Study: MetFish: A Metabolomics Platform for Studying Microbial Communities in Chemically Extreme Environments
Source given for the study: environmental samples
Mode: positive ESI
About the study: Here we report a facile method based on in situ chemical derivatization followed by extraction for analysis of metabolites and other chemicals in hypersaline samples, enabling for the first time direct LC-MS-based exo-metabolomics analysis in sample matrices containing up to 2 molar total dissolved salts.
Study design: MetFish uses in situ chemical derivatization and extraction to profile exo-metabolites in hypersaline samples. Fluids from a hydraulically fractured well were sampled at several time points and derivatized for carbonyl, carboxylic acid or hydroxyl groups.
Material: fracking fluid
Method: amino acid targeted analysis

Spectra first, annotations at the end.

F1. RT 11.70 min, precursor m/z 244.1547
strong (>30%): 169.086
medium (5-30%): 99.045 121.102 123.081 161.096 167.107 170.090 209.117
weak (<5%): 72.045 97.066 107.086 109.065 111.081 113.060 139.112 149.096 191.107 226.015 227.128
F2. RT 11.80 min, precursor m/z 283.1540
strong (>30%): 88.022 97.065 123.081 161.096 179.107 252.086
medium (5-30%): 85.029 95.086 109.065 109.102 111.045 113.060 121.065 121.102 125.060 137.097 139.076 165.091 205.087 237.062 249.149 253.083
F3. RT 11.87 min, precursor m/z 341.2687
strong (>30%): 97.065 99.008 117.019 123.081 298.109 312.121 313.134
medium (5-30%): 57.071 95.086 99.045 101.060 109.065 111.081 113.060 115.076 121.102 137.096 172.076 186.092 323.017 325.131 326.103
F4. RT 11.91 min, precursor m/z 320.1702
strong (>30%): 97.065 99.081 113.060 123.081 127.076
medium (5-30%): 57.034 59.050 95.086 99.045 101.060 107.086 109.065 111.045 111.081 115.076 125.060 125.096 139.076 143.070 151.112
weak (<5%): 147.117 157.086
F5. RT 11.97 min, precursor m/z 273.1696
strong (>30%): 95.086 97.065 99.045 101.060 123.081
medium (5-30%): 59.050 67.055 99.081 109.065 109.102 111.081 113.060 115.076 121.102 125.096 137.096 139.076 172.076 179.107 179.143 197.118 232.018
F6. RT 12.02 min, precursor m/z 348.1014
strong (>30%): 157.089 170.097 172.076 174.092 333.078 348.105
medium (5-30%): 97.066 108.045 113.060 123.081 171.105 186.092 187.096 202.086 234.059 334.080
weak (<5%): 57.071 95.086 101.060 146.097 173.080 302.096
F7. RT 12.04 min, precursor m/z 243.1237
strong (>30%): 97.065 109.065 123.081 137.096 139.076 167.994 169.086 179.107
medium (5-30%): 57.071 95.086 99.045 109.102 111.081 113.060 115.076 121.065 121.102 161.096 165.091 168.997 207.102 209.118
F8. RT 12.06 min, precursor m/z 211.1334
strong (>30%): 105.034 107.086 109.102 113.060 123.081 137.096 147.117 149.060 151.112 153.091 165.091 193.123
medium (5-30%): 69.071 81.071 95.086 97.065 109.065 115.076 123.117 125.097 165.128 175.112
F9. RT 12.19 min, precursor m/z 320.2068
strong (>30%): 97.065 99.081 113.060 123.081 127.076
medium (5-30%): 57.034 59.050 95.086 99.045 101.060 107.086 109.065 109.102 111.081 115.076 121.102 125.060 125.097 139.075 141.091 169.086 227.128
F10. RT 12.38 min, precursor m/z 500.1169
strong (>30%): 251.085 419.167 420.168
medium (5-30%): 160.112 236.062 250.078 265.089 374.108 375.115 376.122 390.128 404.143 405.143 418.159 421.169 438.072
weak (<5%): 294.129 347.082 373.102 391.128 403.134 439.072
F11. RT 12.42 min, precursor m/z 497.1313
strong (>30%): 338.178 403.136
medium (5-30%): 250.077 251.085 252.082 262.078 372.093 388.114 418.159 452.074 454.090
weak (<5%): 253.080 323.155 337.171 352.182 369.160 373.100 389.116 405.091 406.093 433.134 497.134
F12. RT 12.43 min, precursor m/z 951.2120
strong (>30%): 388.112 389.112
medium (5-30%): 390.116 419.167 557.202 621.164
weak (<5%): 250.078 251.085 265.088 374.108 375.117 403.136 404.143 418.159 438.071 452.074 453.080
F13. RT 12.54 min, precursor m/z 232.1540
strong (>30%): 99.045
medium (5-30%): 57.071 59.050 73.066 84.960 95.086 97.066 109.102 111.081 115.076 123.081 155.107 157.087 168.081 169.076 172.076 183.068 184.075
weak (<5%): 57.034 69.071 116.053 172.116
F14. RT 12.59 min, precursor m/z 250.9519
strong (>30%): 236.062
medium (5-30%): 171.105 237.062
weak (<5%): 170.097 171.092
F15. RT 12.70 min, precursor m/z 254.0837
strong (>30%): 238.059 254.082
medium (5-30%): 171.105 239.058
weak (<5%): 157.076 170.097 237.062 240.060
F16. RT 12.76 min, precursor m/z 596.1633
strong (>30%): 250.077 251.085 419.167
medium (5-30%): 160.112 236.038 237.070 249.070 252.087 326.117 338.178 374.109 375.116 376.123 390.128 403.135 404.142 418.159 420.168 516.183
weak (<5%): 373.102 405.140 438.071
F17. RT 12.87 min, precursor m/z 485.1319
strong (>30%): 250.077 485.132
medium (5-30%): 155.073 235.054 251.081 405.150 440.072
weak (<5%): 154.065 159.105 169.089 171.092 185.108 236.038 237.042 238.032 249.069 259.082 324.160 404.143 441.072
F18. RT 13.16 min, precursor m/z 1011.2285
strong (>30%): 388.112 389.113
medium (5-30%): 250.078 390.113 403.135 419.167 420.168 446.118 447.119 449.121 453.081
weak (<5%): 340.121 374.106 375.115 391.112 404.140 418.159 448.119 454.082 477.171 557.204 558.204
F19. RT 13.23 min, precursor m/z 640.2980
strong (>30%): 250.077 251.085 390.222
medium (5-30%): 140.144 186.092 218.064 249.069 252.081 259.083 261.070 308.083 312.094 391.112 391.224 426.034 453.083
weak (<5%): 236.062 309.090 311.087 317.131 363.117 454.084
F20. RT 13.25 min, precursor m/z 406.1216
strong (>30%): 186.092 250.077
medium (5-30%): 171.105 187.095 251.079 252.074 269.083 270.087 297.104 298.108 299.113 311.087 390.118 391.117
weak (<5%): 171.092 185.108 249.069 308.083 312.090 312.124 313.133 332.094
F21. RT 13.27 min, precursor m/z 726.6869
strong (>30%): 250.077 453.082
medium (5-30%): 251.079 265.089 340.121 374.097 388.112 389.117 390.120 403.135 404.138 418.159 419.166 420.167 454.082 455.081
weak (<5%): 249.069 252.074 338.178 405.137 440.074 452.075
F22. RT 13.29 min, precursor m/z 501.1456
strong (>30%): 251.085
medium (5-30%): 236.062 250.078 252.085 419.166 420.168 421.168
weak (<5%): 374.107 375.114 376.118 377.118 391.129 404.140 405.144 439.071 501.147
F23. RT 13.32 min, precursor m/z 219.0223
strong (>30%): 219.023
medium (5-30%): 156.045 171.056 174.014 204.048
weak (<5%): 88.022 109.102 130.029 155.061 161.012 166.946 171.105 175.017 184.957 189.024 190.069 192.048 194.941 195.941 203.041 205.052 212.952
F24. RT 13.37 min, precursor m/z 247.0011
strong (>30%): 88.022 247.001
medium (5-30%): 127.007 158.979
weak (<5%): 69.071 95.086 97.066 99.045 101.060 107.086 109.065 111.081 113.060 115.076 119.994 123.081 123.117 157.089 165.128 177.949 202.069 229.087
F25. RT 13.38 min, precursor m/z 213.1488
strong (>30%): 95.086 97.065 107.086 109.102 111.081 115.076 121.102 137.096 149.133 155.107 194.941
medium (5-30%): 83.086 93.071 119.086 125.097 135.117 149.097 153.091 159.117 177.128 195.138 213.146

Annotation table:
F1 (244.1547): C12H22NO4+; most likely C12H18O4 as [M+NH4]+. No structure assigned.
Assigned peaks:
- 99.045 C5H7O2+ (C7H15NO2 lost)
- 109.065 C7H9O+ (C5H13NO3 lost)
- 121.102 C9H13+ (C3H9NO4 lost)
- 123.081 C8H11O+ (C4H11NO3 lost)
- 161.096 C11H13O+ (CH9NO3 lost)
- 167.107 C10H15O2+ (C2H7NO2 lost)
- 169.086 C9H13O3+ (C3H9NO lost)
- 209.117 C12H17O3+ (H2O + NH3 lost)
F2 (283.1540): The ion is C15H23O5+.
Assigned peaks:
- 85.029 C4H5O2+ (C11H18O3 lost)
- 95.086 C7H11+ (C8H12O5 lost)
- 97.065 C6H9O+ (C9H14O4 lost)
- 109.065 C7H9O+ (C8H14O4 lost)
- 109.102 C8H13+ (C7H10O5 lost)
- 111.045 C6H7O2+ (C9H16O3 lost)
- 113.060 C6H9O2+ (C9H14O3 lost)
- 121.065 C8H9O+ (C7H14O4 lost)
- 121.102 C9H13+ (C6H10O5 lost)
- 123.081 C8H11O+ (C7H12O4 lost)
- 125.060 C7H9O2+ (C8H14O3 lost)
- 137.097 C9H13O+ (C6H10O4 lost)
- 139.076 C8H11O2+ (C7H12O3 lost)
- 161.096 C11H13O+ (C4H10O4 lost)
- 165.091 C10H13O2+ (C5H10O3 lost)
- 179.107 C11H15O2+ (C4H8O3 lost)
- 205.087 C12H13O3+ (C3H10O2 lost)
F3 (341.2687): C20H37O4+; most likely C20H36O4 as [M+H]+. No structure assigned. Likely class: Fatty Acyls.
Assigned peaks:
- 57.071 C4H9+
- 95.086 C7H11+
- 97.065 C6H9O+
- 99.008 C4H3O3+
- 99.045 C5H7O2+
- 101.060 C5H9O2+
- 109.065 C7H9O+
- 111.081 C7H11O+
- 113.060 C6H9O2+
- 115.076 C6H11O2+
- 117.019 C4H5O4+
- 121.102 C9H13+
- 123.081 C8H11O+
- 137.096 C9H13O+
F4 (320.1702): C14H26NO7+; most likely C14H22O7 as [M+NH4]+. No structure assigned.
Assigned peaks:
- 57.034 C3H5O+
- 59.050 C3H7O+
- 95.086 C7H11+
- 97.065 C6H9O+
- 99.045 C5H7O2+
- 99.081 C6H11O+
- 101.060 C5H9O2+
- 107.086 C8H11+
- 109.065 C7H9O+
- 111.045 C6H7O2+
- 111.081 C7H11O+
- 113.060 C6H9O2+
- 115.076 C6H11O2+
- 123.081 C8H11O+ (C6H15NO6 lost)
- 125.060 C7H9O2+ (C7H17NO5 lost)
- 125.096 C8H13O+ (C6H13NO6 lost)
- 127.076 C7H11O2+ (C7H15NO5 lost)
- 139.076 C8H11O2+ (C6H15NO5 lost)
- 143.070 C7H11O3+ (C7H15NO4 lost)
- 147.117 C11H15+ (C3H11NO7 lost)
- 151.112 C10H15O+ (C4H11NO6 lost)
- 157.086 C8H13O3+ (C6H13NO4 lost)
F5 (273.1696): The ion is C14H25O5+.
Assigned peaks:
- 59.050 C3H7O+
- 67.055 C5H7+
- 95.086 C7H11+ (C7H14O5 lost)
- 97.065 C6H9O+ (C8H16O4 lost)
- 99.045 C5H7O2+ (C9H18O3 lost)
- 99.081 C6H11O+ (C8H14O4 lost)
- 101.060 C5H9O2+ (C9H16O3 lost)
- 109.065 C7H9O+ (C7H16O4 lost)
- 109.102 C8H13+ (C6H12O5 lost)
- 111.081 C7H11O+ (C7H14O4 lost)
- 113.060 C6H9O2+ (C8H16O3 lost)
- 115.076 C6H11O2+ (C8H14O3 lost)
- 121.102 C9H13+ (C5H12O5 lost)
- 123.081 C8H11O+ (C6H14O4 lost)
- 125.096 C8H13O+ (C6H12O4 lost)
- 137.096 C9H13O+ (C5H12O4 lost)
- 139.076 C8H11O2+ (C6H14O3 lost)
- 179.107 C11H15O2+ (C3H10O3 lost)
- 179.143 C12H19O+ (C2H6O4 lost)
- 197.118 C11H17O3+ (C3H8O2 lost)
F6 (348.1014): No confident match or formula.
F7 (243.1237): C12H19O5+; most likely C12H18O5 as [M+H]+. No structure assigned.
Assigned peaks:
- 57.071 C4H9+ (C8H10O5 lost)
- 95.086 C7H11+ (C5H8O5 lost)
- 97.065 C6H9O+ (C6H10O4 lost)
- 99.045 C5H7O2+ (C7H12O3 lost)
- 109.065 C7H9O+ (C5H10O4 lost)
- 109.102 C8H13+ (C4H6O5 lost)
- 111.081 C7H11O+ (C5H8O4 lost)
- 113.060 C6H9O2+ (C6H10O3 lost)
- 115.076 C6H11O2+ (C6H8O3 lost)
- 121.065 C8H9O+ (C4H10O4 lost)
- 121.102 C9H13+ (C3H6O5 lost)
- 123.081 C8H11O+ (C4H8O4 lost)
- 137.096 C9H13O+ (C3H6O4 lost)
- 139.076 C8H11O2+ (C4H8O3 lost)
- 161.096 C11H13O+ (CH6O4 lost)
- 165.091 C10H13O2+ (C2H6O3 lost)
- 169.086 C9H13O3+ (C3H6O2 lost)
- 179.107 C11H15O2+ (CH2O2 + H2O lost)
- 207.102 C12H15O3+ (2 H2O lost)
F8 (211.1334): The ion is C12H19O3+.
Assigned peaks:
- 69.071 C5H9+ (C7H10O3 lost)
- 81.071 C6H9+ (C6H10O3 lost)
- 95.086 C7H11+ (C5H8O3 lost)
- 97.065 C6H9O+ (C6H10O2 lost)
- 105.034 C7H5O+ (C5H14O2 lost)
- 107.086 C8H11+ (C4H8O3 lost)
- 109.065 C7H9O+ (C5H10O2 lost)
- 109.102 C8H13+ (C4H6O3 lost)
- 113.060 C6H9O2+ (C6H10O lost)
- 115.076 C6H11O2+ (C6H8O lost)
- 123.081 C8H11O+ (C4H8O2 lost)
- 123.117 C9H15+ (C3H4O3 lost)
- 125.097 C8H13O+ (C4H6O2 lost)
- 137.096 C9H13O+ (C3H6O2 lost)
- 147.117 C11H15+ (CH2O2 + H2O lost)
- 149.060 C9H9O2+ (C3H10O lost)
- 151.112 C10H15O+ (C2H4O2 lost)
- 153.091 C9H13O2+ (C3H6O lost)
- 165.091 C10H13O2+ (C2H6O lost)
- 165.128 C11H17O+ (CH2O2 lost)
- 175.112 C12H15O+ (2 H2O lost)
- 193.123 C12H17O2+ (H2O lost)
F9 (320.2068): C15H30NO6+; most likely C15H26O6 as [M+NH4]+. No structure assigned.
Assigned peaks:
- 57.034 C3H5O+
- 59.050 C3H7O+
- 95.086 C7H11+
- 97.065 C6H9O+
- 99.045 C5H7O2+
- 99.081 C6H11O+
- 101.060 C5H9O2+
- 107.086 C8H11+
- 109.065 C7H9O+
- 109.102 C8H13+
- 111.081 C7H11O+
- 113.060 C6H9O2+
- 115.076 C6H11O2+
- 121.102 C9H13+ (C6H17NO6 lost)
- 123.081 C8H11O+ (C7H19NO5 lost)
- 125.060 C7H9O2+ (C8H21NO4 lost)
- 125.097 C8H13O+ (C7H17NO5 lost)
- 127.076 C7H11O2+ (C8H19NO4 lost)
- 139.075 C8H11O2+ (C7H19NO4 lost)
- 141.091 C8H13O2+ (C7H17NO4 lost)
- 169.086 C9H13O3+ (C6H17NO3 lost)
- 227.128 C12H19O4+ (C3H11NO2 lost)
Possible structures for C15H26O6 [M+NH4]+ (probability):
- CC1(C)OCC(C2OC(C)(C)OC2C2COC(C)(C)O2)O1, p=0.21
- none of these, p=0.79
F10 (500.1169): Unassigned.
F11 (497.1313): Not annotated.
F12 (951.2120): No annotation.
F13 (232.1540): C11H22NO4+; most likely C11H18O4 as [M+NH4]+. No structure assigned.
Assigned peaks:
- 57.034 C3H5O+ (C8H17NO3 lost)
- 57.071 C4H9+ (C7H13NO4 lost)
- 59.050 C3H7O+ (C8H15NO3 lost)
- 69.071 C5H9+ (C6H13NO4 lost)
- 73.066 C4H9O+ (C7H13NO3 lost)
- 95.086 C7H11+ (C4H11NO4 lost)
- 97.066 C6H9O+ (C5H13NO3 lost)
- 99.045 C5H7O2+ (C6H15NO2 lost)
- 109.102 C8H13+ (C3H9NO4 lost)
- 111.081 C7H11O+ (C4H11NO3 lost)
- 115.076 C6H11O2+ (C5H11NO2 lost)
- 123.081 C8H11O+ (C3H11NO3 lost)
- 155.107 C9H15O2+ (C2H7NO2 lost)
- 157.087 C8H13O3+ (C3H9NO lost)
F14 (250.9519): No confident match or formula.
F15 (254.0837): Unknown.
F16 (596.1633): Unassigned.
F17 (485.1319): C23H25N4O4S2+; most likely C23H24N4O4S2 as [M+H]+. No structure assigned. Likely class: Naphthalenes.
Assigned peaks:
- 235.054 C11H11N2O2S+
- 249.069 C12H13N2O2S+
- 250.077 C12H14N2O2S+•
- 485.132 C23H25N4O4S2+ precursor
F18 (1011.2285): Unknown.
F19 (640.2980): Not annotated.
F20 (406.1216): No confident match or formula.
F21 (726.6869): Not annotated.
F22 (501.1456): No annotation.
F23 (219.0223): Not annotated.
F24 (247.0011): Unknown.
F25 (213.1488): The ion is C12H21O3+.
Assigned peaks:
- 83.086 C6H11+ (C6H10O3 lost)
- 93.071 C7H9+ (C5H12O3 lost)
- 95.086 C7H11+ (C5H10O3 lost)
- 97.065 C6H9O+ (C6H12O2 lost)
- 107.086 C8H11+ (C4H10O3 lost)
- 109.102 C8H13+ (C4H8O3 lost)
- 111.081 C7H11O+ (C5H10O2 lost)
- 115.076 C6H11O2+ (C6H10O lost)
- 119.086 C9H11+ (C3H10O3 lost)
- 121.102 C9H13+ (C3H8O3 lost)
- 125.097 C8H13O+ (C4H8O2 lost)
- 135.117 C10H15+ (C2H6O3 lost)
- 137.096 C9H13O+ (C3H8O2 lost)
- 149.097 C10H13O+ (C2H8O2 lost)
- 149.133 C11H17+ (CH2O2 + H2O lost)
- 153.091 C9H13O2+ (C3H8O lost)
- 155.107 C9H15O2+ (C3H6O lost)
- 159.117 C12H15+ (3 H2O lost)
- 177.128 C12H17O+ (2 H2O lost)
- 195.138 C12H19O2+ (H2O lost)
